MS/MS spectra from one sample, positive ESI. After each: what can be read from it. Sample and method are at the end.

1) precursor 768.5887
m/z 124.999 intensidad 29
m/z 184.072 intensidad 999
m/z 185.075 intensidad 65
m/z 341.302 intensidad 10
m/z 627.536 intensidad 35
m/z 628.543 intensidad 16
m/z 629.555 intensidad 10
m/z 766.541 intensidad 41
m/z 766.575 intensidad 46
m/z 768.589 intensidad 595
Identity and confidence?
Level 3: PC O-36:4 | C44H82NO7P | [M+H]+. tR 734 s.
Assigned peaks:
  184.072: C5H15NO4P+
  768.589: precursor

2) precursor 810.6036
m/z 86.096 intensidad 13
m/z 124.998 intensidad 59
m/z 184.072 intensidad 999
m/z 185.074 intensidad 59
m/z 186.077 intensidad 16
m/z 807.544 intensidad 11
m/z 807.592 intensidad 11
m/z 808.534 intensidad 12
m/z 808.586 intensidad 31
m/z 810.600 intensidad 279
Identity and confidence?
Likely formula C46H84NO8P ([M+H]+, ion C46H85NO8P+). Class: Glycerophospholipids. tR 734 s.
Assigned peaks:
  124.998: C2H6O4P+
  184.072: C5H15NO4P+
  810.600: precursor

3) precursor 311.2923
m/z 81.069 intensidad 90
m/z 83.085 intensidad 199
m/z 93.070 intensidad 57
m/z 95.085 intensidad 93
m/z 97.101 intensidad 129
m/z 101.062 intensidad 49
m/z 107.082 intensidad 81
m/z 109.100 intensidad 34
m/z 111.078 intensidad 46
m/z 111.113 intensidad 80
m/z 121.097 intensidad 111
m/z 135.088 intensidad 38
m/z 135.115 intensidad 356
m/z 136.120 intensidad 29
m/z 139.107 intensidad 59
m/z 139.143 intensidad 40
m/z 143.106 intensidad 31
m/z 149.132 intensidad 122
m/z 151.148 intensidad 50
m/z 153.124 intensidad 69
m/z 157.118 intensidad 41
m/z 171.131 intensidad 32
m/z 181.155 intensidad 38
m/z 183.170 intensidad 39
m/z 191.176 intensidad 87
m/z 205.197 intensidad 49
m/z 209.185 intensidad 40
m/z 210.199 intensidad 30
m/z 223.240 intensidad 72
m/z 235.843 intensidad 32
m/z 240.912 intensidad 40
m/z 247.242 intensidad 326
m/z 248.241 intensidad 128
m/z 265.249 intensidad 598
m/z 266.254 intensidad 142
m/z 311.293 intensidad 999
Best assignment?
Likely formula C20H38O2 ([M+H]+, ion C20H39O2+). Class: Fatty Acyls. tR 735 s.
Assigned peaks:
  81.069: C6H9+
  83.085: C6H11+
  93.070: C7H9+
  95.085: C7H11+
  97.101: C7H13+
  109.100: C8H13+
  111.078: C7H11O+
  135.115: C10H15+
  143.106: C8H15O2+
  149.132: C11H17+
  151.148: C11H19+
  223.240: C16H31+ loss of C4H8O2
  265.249: C18H33O+ loss of C2H6O
  311.293: precursor

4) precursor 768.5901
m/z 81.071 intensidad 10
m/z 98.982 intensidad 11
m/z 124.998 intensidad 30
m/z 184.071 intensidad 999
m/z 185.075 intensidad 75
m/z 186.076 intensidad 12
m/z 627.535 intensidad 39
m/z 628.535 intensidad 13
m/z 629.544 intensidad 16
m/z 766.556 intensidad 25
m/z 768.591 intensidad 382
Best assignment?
[M+H]+ of PC O-36:4, C44H82NO7P (rule-based lipid annotation). Sum composition; the individual chains are not resolved. tR 736 s.
Assigned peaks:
  184.071: C5H15NO4P+
  768.591: precursor

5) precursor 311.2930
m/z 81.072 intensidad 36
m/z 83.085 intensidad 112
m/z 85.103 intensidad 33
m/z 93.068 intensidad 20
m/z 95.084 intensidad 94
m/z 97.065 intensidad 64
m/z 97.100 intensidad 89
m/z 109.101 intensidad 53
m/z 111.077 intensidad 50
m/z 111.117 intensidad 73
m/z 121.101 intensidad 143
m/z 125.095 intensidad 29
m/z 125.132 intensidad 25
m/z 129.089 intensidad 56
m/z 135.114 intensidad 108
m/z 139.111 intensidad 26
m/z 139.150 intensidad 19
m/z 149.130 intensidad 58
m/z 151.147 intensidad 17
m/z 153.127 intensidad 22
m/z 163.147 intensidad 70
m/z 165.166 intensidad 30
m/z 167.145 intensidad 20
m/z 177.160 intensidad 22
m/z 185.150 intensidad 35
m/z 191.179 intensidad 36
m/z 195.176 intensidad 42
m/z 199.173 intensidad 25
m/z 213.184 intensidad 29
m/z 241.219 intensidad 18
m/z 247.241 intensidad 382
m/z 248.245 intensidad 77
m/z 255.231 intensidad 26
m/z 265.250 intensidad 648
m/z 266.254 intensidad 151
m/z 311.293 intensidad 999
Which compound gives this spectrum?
Likely formula C20H38O2 ([M+H]+, ion C20H39O2+). Class: Fatty Acyls. tR 736 s.
Assigned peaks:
  83.085: C6H11+
  95.084: C7H11+
  97.065: C6H9O+
  97.100: C7H13+
  109.101: C8H13+
  111.117: C8H15+
  121.101: C9H13+
  125.095: C8H13O+
  129.089: C7H13O2+
  135.114: C10H15+
  139.111: C9H15O+
  149.130: C11H17+
  163.147: C12H19+
  185.150: C11H21O2+
  213.184: C13H25O2+ loss of C7H14
  247.241: C18H31+ loss of C2H8O2
  255.231: C16H31O2+ loss of C4H8
  265.250: C18H33O+ loss of C2H6O
  311.293: precursor

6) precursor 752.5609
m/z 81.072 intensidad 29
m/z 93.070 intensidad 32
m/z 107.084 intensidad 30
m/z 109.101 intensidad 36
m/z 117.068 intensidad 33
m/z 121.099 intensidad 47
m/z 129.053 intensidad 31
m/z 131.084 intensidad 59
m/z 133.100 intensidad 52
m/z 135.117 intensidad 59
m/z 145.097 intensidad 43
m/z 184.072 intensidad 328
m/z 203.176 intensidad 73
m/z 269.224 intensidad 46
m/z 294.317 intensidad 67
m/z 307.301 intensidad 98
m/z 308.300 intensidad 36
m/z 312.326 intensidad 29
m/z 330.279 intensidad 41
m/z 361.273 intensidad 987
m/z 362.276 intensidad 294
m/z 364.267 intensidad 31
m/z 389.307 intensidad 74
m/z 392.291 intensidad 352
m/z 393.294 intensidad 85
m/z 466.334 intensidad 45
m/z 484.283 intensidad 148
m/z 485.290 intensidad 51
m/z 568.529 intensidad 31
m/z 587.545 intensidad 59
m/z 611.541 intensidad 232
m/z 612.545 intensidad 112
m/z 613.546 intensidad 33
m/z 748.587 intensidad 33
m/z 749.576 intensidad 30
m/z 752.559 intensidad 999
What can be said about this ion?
The ion is C43H79NO7P+. Class: Glycerophospholipids. tR 736 s.
Assigned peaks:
  121.099: C9H13+
  131.084: C10H11+
  133.100: C10H13+
  135.117: C10H15+
  203.176: C15H23+
  269.224: C20H29+
  484.283: C25H43NO6P+
  752.559: precursor

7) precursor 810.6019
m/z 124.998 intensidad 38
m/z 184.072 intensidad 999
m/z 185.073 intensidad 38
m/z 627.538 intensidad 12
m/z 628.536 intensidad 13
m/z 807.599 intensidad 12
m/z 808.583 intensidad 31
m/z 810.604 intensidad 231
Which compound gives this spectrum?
Level 3: PC 38:4 | C46H84NO8P | [M+H]+. tR 737 s.
Assigned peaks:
  184.072: C5H15NO4P+

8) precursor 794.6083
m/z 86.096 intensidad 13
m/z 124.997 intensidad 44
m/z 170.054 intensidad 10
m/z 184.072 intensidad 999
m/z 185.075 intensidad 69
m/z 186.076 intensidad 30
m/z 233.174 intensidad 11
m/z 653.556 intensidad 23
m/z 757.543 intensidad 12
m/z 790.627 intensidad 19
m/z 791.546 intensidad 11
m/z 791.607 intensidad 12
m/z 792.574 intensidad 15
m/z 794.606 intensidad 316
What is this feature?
Likely formula C46H84NO7P ([M+H]+, ion C46H85NO7P+). Class: Glycerophospholipids. tR 737 s.
Assigned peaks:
  124.997: C2H6O4P+
  184.072: C5H15NO4P+
  794.606: precursor

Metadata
Species: Mus musculus
Mass spectrometer: maXis
Preparation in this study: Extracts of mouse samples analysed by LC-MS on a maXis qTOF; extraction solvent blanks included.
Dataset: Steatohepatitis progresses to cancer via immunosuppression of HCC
